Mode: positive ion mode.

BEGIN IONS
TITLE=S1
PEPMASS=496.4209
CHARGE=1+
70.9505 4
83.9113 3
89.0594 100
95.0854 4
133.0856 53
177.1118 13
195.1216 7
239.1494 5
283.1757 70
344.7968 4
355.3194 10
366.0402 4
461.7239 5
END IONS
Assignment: Likely formula C26H54O7 ([M+NH4]+, ion C26H58NO7+). Confidence 0.91. RT 9.3 min.
Chance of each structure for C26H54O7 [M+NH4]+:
3,6,9,12,15,18-Hexaoxadotriacontan-1-ol, CCCCCCCCCCCCCCOCCOCCOCCOCCOCCOCCO: 0.30
CCCCCCCCCCCCC(C)OCCOCCOCCOCCOCCOCCO (in silico): 0.07
something else: 0.63
Peaks:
m/z 95.0854 C7H11+
m/z 195.1216 C8H19O5+
m/z 239.1494 C10H23O6+
m/z 283.1757 C12H27O7+

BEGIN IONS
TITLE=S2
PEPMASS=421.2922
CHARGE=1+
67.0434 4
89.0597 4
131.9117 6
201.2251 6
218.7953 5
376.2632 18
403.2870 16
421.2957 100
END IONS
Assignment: Unknown. RT 9.3 min.

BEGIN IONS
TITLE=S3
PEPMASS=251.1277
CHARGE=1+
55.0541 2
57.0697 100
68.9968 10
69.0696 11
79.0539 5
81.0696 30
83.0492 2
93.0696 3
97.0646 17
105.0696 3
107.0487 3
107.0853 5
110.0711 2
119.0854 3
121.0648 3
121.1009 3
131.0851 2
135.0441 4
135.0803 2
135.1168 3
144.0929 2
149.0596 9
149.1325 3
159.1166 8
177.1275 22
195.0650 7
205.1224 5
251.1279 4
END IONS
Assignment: Likely formula C14H18O4 ([M+H]+, ion C14H19O4+). Confidence 0.99. RT 9.3 min.
Chance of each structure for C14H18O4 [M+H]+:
3,6-ditert-butylfuro[3,2-b]furan-2,5-dione, CC(C)(C)C1=C2OC(=O)C(C(C)(C)C)=C2OC1=O: 0.10
1,4-ditert-butylfuro[3,4-c]furan-3,6-dione, CC(C)(C)C1=C2C(=O)OC(C(C)(C)C)=C2C(=O)O1: 0.07
C=CC1(C)COC(=O)C12OC(C(C)CC)=CC2=O: 0.06
something else: 0.77
Peaks:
m/z 57.0697 C4H9+
m/z 68.9968 C3HO2+
m/z 69.0696 C5H9+
m/z 79.0539 C6H7+
m/z 81.0696 C6H9+
m/z 97.0646 C6H9O+
m/z 107.0853 C8H11+
m/z 135.0441 C8H7O2+
m/z 149.0596 C9H9O2+
m/z 159.1166 C12H15+
m/z 177.1275 C12H17O+
m/z 195.0650 C10H11O4+
m/z 205.1224 C13H17O2+
m/z 251.1279 precursor

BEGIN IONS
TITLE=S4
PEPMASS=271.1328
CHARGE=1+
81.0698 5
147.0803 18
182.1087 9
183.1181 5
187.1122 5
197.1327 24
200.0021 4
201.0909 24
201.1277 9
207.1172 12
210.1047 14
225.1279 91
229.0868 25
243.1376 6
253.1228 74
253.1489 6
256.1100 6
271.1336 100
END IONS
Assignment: Ion formula C17H19O3+; adduct and structure open. Confidence 0.99. RT 9.3 min.
Peaks:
m/z 81.0698 C6H9+
m/z 147.0803 C10H11O+
m/z 182.1087 C14H14+•
m/z 187.1122 C13H15O+
m/z 197.1327 C15H17+
m/z 201.0909 C13H13O2+
m/z 201.1277 C14H17O+
m/z 207.1172 C16H15+
m/z 225.1279 C16H17O+
m/z 243.1376 C16H19O2+
m/z 253.1228 C17H17O2+
m/z 271.1336 precursor

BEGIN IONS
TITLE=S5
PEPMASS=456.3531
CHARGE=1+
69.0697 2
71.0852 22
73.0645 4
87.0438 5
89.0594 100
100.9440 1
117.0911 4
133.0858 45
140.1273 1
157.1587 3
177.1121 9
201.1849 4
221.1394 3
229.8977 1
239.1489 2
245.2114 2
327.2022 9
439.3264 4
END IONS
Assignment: Likely formula C22H46O8 ([M+NH4]+, ion C22H50NO8+). Class: Organooxygen compounds. Confidence 0.99. RT 9.3 min.
Chance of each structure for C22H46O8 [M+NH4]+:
CCCCCCCCOCCOCCOCCOCCOCCOCCOCCO: 0.47
CCCCC(CC)COCCOCCOCCOCCOCCOCCOCCO: 0.09
something else: 0.44
Peaks:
m/z 71.0852 C5H11+
m/z 87.0438 C4H7O2+
m/z 89.0594 C4H9O2+
m/z 117.0911 C6H13O2+
m/z 133.0858 C6H13O3+
m/z 177.1121 C8H17O4+

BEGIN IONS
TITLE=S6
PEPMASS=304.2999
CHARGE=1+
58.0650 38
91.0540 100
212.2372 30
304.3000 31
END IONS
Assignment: [M]+ of C21H38N: Benzododecinium, CCCCCCCCCCCC[N+](C)(C)Cc1ccccc1, or an isomer much like it. Class: Benzene and substituted derivatives. Confidence 0.97. RT 9.4 min.
Chance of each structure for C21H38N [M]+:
Benzododecinium, CCCCCCCCCCCC[N+](C)(C)Cc1ccccc1: 0.97
something else: 0.03
Peaks:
m/z 58.0650 C3H8N+
m/z 91.0540 C7H7+
m/z 212.2372 C14H30N+
m/z 304.3000 precursor

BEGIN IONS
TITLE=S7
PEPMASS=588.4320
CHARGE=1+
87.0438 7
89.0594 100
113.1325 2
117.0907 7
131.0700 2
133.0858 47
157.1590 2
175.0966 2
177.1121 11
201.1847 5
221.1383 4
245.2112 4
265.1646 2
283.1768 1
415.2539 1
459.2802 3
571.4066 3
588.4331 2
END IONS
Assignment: Likely formula C28H58O11 ([M+NH4]+, ion C28H62NO11+). Confidence 0.96. RT 9.4 min.
Chance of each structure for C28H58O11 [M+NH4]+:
CCCCCCCCOCCOCCOCCOCCOCCOCCOCCOCCOCCOCCO: 0.35
CCCCC(CC)COCCOCCOCCOCCOCCOCCOCCOCCOCCOCCO: 0.07
something else: 0.58
Peaks:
m/z 87.0438 C4H7O2+
m/z 89.0594 C4H9O2+
m/z 117.0907 C6H13O2+
m/z 133.0858 C6H13O3+
m/z 177.1121 C8H17O4+
m/z 201.1847 C12H25O2+
m/z 245.2112 C14H29O3+
m/z 588.4331 precursor

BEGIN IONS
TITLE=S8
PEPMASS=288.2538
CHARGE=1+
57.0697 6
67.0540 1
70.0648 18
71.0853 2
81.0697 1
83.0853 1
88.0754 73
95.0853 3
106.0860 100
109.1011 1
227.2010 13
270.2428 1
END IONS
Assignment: C16H33NO3, seen as [M+H]+. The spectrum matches Lauryl diethanolamide, CCCCCCCCCCCC(=O)N(CCO)CCO (MSI level 2). Branching and double-bond position are not determined by this spectrum. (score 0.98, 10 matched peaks). RT 9.4 min.
Peaks:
m/z 57.0697 C4H9+
m/z 67.0540 C5H7+
m/z 70.0648 C4H8N+
m/z 71.0853 C5H11+
m/z 81.0697 C6H9+
m/z 83.0853 C6H11+
m/z 88.0754 C4H10NO+
m/z 95.0853 C7H11+
m/z 106.0860 C4H12NO2+
m/z 109.1011 C8H13+
m/z 227.2010 C14H27O2+
m/z 270.2428 C16H32NO2+

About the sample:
Source: Amycolatopsis japonicum
Instrument: Orbitrap ID-X
Preparation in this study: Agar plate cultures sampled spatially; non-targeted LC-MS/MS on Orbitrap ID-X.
Sample: setting: agar plate
Study: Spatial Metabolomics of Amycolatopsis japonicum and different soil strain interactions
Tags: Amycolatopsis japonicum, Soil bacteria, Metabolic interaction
